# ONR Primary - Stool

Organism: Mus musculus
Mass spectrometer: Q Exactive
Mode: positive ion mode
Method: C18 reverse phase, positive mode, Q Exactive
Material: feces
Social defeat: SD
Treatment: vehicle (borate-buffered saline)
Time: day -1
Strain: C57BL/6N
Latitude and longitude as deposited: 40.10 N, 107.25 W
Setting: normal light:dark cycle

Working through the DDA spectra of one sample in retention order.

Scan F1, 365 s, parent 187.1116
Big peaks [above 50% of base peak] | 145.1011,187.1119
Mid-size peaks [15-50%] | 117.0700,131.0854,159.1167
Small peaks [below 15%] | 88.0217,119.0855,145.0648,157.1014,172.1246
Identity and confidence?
The ion is C13H15O+. Estimated probability 0.99.
Peak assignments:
- 117.0700 = C9H9+ (loss of C4H6O)
- 119.0855 = C9H11+ (loss of C4H4O)
- 131.0854 = C10H11+ (loss of C3H4O)
- 145.0648 = C10H9O+ (loss of C3H6)
- 145.1011 = C11H13+ (loss of C2H2O)
- 157.1014 = C12H13+ (loss of CH2O)
- 159.1167 = C12H15+ (loss of CO)
- 187.1119 = precursor

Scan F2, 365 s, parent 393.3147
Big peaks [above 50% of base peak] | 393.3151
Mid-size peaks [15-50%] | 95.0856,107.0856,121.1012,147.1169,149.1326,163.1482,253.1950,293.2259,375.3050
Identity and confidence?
The ion is C28H41O+. Estimated probability 0.97.
Peak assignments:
- 95.0856 = C7H11+
- 107.0856 = C8H11+
- 121.1012 = C9H13+
- 147.1169 = C11H15+
- 149.1326 = C11H17+
- 163.1482 = C12H19+
- 253.1950 = C19H25+ (loss of C9H16O)
- 293.2259 = C22H29+ (loss of C6H12O)
- 375.3050 = C28H39+ (loss of H2O)
- 393.3151 = precursor

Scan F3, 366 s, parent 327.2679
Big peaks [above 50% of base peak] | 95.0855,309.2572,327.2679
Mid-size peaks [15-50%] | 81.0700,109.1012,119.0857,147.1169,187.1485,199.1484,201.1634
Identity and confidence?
The ion is C23H35O+. Estimated probability 0.99.
Peak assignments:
- 81.0700 = C6H9+
- 95.0855 = C7H11+
- 109.1012 = C8H13+
- 119.0857 = C9H11+
- 147.1169 = C11H15+ (loss of C12H20O)
- 187.1485 = C14H19+ (loss of C9H16O)
- 199.1484 = C15H19+ (loss of C8H16O)
- 201.1634 = C15H21+ (loss of C8H14O)
- 309.2572 = C23H33+ (loss of H2O)
- 327.2679 = precursor

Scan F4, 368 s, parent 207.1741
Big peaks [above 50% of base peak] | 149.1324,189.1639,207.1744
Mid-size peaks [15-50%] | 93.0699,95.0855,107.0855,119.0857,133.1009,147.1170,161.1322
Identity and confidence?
The ion is C14H23O+. Estimated probability 1.00.
Peak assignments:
- 93.0699 = C7H9+ (loss of C7H14O)
- 95.0855 = C7H11+ (loss of C7H12O)
- 107.0855 = C8H11+ (loss of C6H12O)
- 119.0857 = C9H11+ (loss of C5H12O)
- 133.1009 = C10H13+ (loss of C4H10O)
- 147.1170 = C11H15+ (loss of C3H8O)
- 149.1324 = C11H17+ (loss of C3H6O)
- 161.1322 = C12H17+ (loss of C2H6O)
- 189.1639 = C14H21+ (loss of H2O)
- 207.1744 = precursor
Candidates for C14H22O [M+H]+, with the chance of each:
- alpha-Irone, CC(=O)C=CC1C(C)=CCC(C)C1(C)C 0.10
- none of these 0.90

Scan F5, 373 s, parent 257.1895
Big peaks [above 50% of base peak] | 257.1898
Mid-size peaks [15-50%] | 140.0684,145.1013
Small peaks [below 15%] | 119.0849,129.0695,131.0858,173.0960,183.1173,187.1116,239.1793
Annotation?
The ion is C18H25O+. Estimated probability 1.00.
Peak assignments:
- 119.0849 = C9H11+ (loss of C9H14O)
- 129.0695 = C10H9+ (loss of C8H16O)
- 131.0858 = C10H11+ (loss of C8H14O)
- 145.1013 = C11H13+ (loss of C7H12O)
- 173.0960 = C12H13O+ (loss of C6H12)
- 183.1173 = C14H15+ (loss of C4H10O)
- 187.1116 = C13H15O+ (loss of C5H10)
- 239.1793 = C18H23+ (loss of H2O)
- 257.1898 = precursor
Candidates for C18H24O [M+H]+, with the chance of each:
- 5,5,8,8-tetramethyl-3,4,6,7-tetrahydro-2H-anthracen-1-one, CC1(C)CCC(C)(C)c2cc3c(cc21)CCCC3=O 0.07
- 1,4,6,6,8,8-hexamethyl-2,7-dihydro-1H-as-indacen-3-one, Cc1cc2c(c3c1C(=O)CC3C)C(C)(C)CC2(C)C 0.04
- CC1CC(=O)c2cc3c(cc21)C(C)(C)CCC3(C)C 0.04
- CC(=O)C=Cc1ccc2c(c1)C(C)(C)CCC2(C)C 0.03
- none of these 0.82

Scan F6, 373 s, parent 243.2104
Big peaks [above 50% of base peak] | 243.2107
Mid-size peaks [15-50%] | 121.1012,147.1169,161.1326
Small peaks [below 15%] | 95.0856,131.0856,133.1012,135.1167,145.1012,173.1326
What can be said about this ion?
The ion is C18H27+. Estimated probability 0.98.
Peak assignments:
- 95.0856 = C7H11+ (loss of C11H16)
- 121.1012 = C9H13+ (loss of C9H14)
- 131.0856 = C10H11+ (loss of C8H16)
- 133.1012 = C10H13+ (loss of C8H14)
- 135.1167 = C10H15+ (loss of C8H12)
- 145.1012 = C11H13+ (loss of C7H14)
- 147.1169 = C11H15+ (loss of C7H12)
- 161.1326 = C12H17+ (loss of C6H10)
- 173.1326 = C13H17+ (loss of C5H10)
- 243.2107 = precursor

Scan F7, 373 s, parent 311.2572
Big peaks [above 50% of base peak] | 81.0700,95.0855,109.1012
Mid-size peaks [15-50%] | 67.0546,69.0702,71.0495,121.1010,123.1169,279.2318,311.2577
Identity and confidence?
The ion is C19H35O3+. Likely class: Fatty Acyls. Estimated probability 1.00.
Peak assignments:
- 67.0546 = C5H7+
- 69.0702 = C5H9+
- 71.0495 = C4H7O+
- 81.0700 = C6H9+
- 95.0855 = C7H11+
- 109.1012 = C8H13+
- 121.1010 = C9H13+ (loss of C10H22O3)
- 123.1169 = C9H15+ (loss of C10H20O3)
- 279.2318 = C18H31O2+ (loss of CH4O)
- 311.2577 = precursor

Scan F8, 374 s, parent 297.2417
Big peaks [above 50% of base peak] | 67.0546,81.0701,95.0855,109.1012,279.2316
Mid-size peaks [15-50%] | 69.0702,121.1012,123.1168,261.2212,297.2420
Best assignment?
The ion is C18H33O3+. Estimated probability 1.00.
Peak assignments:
- 67.0546 = C5H7+
- 69.0702 = C5H9+
- 81.0701 = C6H9+
- 95.0855 = C7H11+
- 109.1012 = C8H13+ (loss of C10H20O3)
- 121.1012 = C9H13+ (loss of C9H20O3)
- 123.1168 = C9H15+ (loss of C9H18O3)
- 261.2212 = C18H29O+ (loss of 2 H2O)
- 279.2316 = C18H31O2+ (loss of H2O)
- 297.2420 = precursor

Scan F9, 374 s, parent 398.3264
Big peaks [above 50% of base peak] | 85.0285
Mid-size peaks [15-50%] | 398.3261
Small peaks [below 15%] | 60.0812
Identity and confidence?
The ion is C23H44NO4+. Likely class: Fatty Acyls. Estimated probability 1.00.
Peak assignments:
- 60.0812 = C3H10N+
- 85.0285 = C4H5O2+
- 398.3261 = precursor

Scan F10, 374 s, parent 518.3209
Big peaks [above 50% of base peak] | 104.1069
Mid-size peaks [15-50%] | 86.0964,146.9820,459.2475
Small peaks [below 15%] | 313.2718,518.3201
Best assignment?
LPC 16:0, C24H50NO7P, [M+Na]+ (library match).
Peak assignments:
- 86.0964 = C5H12N+
- 104.1069 = C5H14NO+
- 146.9820 = C2H5NaO4P+
- 459.2475 = C21H41NaO7P+ (loss of C3H9N)
- 518.3201 = precursor

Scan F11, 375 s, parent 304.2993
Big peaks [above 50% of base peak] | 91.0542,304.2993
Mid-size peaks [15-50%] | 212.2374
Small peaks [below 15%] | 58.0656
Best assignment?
Benzododecinium, CCCCCCCCCCCC[N+](C)(C)Cc1ccccc1 or a close isomer (C21H38N, [M]+). Likely class: Benzene and substituted derivatives. Estimated probability 0.97.
Peak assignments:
- 58.0656 = C3H8N+
- 91.0542 = C7H7+
- 212.2374 = C14H30N+ (loss of C7H8)
- 304.2993 = precursor
Candidates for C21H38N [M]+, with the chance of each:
- Benzododecinium, CCCCCCCCCCCC[N+](C)(C)Cc1ccccc1 0.97
- none of these 0.03

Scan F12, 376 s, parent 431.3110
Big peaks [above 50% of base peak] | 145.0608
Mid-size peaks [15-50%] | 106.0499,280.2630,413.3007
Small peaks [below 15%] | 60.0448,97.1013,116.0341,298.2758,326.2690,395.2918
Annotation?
Likely formula C22H42N2O6 ([M+H]+, ion C22H43N2O6+). Likely class: Carboxylic acids and derivatives. Estimated probability 0.97.
Peak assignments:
- 60.0448 = C2H6NO+
- 97.1013 = C7H13+
- 106.0499 = C3H8NO3+
- 116.0341 = C4H6NO3+
- 145.0608 = C5H9N2O3+
- 280.2630 = C18H34NO+ (loss of C4H9NO5)
- 326.2690 = C19H36NO3+ (loss of C3H7NO3)
- 395.2918 = C22H39N2O4+ (loss of 2 H2O)
- 413.3007 = C22H41N2O5+ (loss of H2O)
Candidates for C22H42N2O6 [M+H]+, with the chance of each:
- N-3-hydroxy-13-methyl-hexadecanoyl glycyl-serine, CC(C)CCCCCCCCCCCC(O)CC(=O)NCC(=O)NC(CO)C(=O)O 0.30
- CCCCCCCCCCCCCCC(O)CC(=O)NCC(=O)NC(CO)C(=O)O (in silico) 0.03
- CCCC(C)CCCCCCCCCC(O)CC(=O)NCC(=O)NC(CO)C(=O)O 0.03
- none of these 0.64

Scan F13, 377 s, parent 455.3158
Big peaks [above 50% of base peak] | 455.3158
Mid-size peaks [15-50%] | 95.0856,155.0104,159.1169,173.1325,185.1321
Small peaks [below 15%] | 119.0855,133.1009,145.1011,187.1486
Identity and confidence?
The ion is C29H43O4+. Estimated probability 0.92.
Peak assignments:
- 95.0856 = C7H11+
- 119.0855 = C9H11+
- 133.1009 = C10H13+
- 145.1011 = C11H13+
- 159.1169 = C12H15+
- 173.1325 = C13H17+
- 185.1321 = C14H17+
- 187.1486 = C14H19+
- 455.3158 = precursor

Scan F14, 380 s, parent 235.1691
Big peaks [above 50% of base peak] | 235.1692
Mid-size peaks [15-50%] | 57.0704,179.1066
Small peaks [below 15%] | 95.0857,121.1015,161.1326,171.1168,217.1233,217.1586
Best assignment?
The ion is C15H23O2+. Estimated probability 1.00.
Peak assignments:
- 57.0704 = C4H9+ (loss of C11H14O2)
- 95.0857 = C7H11+ (loss of C8H12O2)
- 121.1015 = C9H13+ (loss of C6H10O2)
- 161.1326 = C12H17+ (loss of C3H6O2)
- 171.1168 = C13H15+ (loss of C2H8O2)
- 179.1066 = C11H15O2+ (loss of C4H8)
- 217.1586 = C15H21O+ (loss of H2O)
- 235.1692 = precursor

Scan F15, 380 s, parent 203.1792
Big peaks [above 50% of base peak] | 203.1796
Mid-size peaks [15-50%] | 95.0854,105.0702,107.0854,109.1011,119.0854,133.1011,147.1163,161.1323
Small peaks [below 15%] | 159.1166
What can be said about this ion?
The ion is C15H23+. Estimated probability 1.00.
Peak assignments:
- 95.0854 = C7H11+ (loss of C8H12)
- 105.0702 = C8H9+ (loss of C7H14)
- 107.0854 = C8H11+ (loss of C7H12)
- 109.1011 = C8H13+ (loss of C7H10)
- 119.0854 = C9H11+ (loss of C6H12)
- 133.1011 = C10H13+ (loss of C5H10)
- 147.1163 = C11H15+ (loss of C4H8)
- 159.1166 = C12H15+ (loss of C3H8)
- 161.1323 = C12H17+ (loss of C3H6)
- 203.1796 = precursor

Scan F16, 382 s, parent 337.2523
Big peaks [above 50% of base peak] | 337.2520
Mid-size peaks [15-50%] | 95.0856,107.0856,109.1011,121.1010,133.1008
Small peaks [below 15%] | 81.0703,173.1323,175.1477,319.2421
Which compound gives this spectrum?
The ion is C24H33O+. Estimated probability 0.99.
Peak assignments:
- 81.0703 = C6H9+
- 95.0856 = C7H11+
- 107.0856 = C8H11+
- 109.1011 = C8H13+
- 121.1010 = C9H13+
- 133.1008 = C10H13+
- 173.1323 = C13H17+ (loss of C11H16O)
- 175.1477 = C13H19+ (loss of C11H14O)
- 319.2421 = C24H31+ (loss of H2O)
- 337.2520 = precursor

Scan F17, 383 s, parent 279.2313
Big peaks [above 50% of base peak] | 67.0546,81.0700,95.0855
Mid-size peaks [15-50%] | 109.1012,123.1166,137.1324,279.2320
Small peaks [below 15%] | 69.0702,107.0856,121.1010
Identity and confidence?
The ion is C18H31O2+. Likely class: Fatty Acyls. Estimated probability 1.00.
Peak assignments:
- 67.0546 = C5H7+
- 69.0702 = C5H9+
- 81.0700 = C6H9+ (loss of C12H22O2)
- 95.0855 = C7H11+ (loss of C11H20O2)
- 107.0856 = C8H11+ (loss of C10H20O2)
- 109.1012 = C8H13+ (loss of C10H18O2)
- 121.1010 = C9H13+ (loss of C9H18O2)
- 123.1166 = C9H15+ (loss of C9H16O2)
- 137.1324 = C10H17+ (loss of C8H14O2)
- 279.2320 = precursor

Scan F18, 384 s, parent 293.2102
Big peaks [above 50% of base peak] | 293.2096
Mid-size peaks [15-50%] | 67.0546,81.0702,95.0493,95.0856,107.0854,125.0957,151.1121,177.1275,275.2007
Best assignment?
The ion is C18H29O3+. Estimated probability 0.99.
Peak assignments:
- 67.0546 = C5H7+
- 81.0702 = C6H9+
- 95.0493 = C6H7O+ (loss of C12H22O2)
- 95.0856 = C7H11+ (loss of C11H18O3)
- 107.0854 = C8H11+ (loss of C10H18O3)
- 125.0957 = C8H13O+ (loss of C10H16O2)
- 151.1121 = C10H15O+ (loss of C8H14O2)
- 177.1275 = C12H17O+ (loss of C6H12O2)
- 275.2007 = C18H27O2+ (loss of H2O)
- 293.2096 = precursor

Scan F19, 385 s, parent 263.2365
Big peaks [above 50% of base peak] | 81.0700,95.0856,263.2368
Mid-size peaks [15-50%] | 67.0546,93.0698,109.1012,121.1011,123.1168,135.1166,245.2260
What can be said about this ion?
The ion is C18H31O+. Likely class: Fatty Acyls. Estimated probability 1.00.
Peak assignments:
- 67.0546 = C5H7+ (loss of C13H24O)
- 81.0700 = C6H9+ (loss of C12H22O)
- 93.0698 = C7H9+ (loss of C11H22O)
- 95.0856 = C7H11+ (loss of C11H20O)
- 109.1012 = C8H13+ (loss of C10H18O)
- 121.1011 = C9H13+ (loss of C9H18O)
- 123.1168 = C9H15+ (loss of C9H16O)
- 135.1166 = C10H15+ (loss of C8H16O)
- 245.2260 = C18H29+ (loss of H2O)
- 263.2368 = precursor

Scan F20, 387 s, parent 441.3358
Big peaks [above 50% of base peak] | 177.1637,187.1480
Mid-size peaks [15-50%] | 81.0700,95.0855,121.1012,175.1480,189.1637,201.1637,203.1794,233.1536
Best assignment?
The ion is C29H45O3+. Estimated probability 1.00.
Peak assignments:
- 81.0700 = C6H9+
- 95.0855 = C7H11+
- 121.1012 = C9H13+
- 175.1480 = C13H19+
- 177.1637 = C13H21+
- 187.1480 = C14H19+
- 189.1637 = C14H21+
- 201.1637 = C15H21+
- 203.1794 = C15H23+
- 233.1536 = C15H21O2+
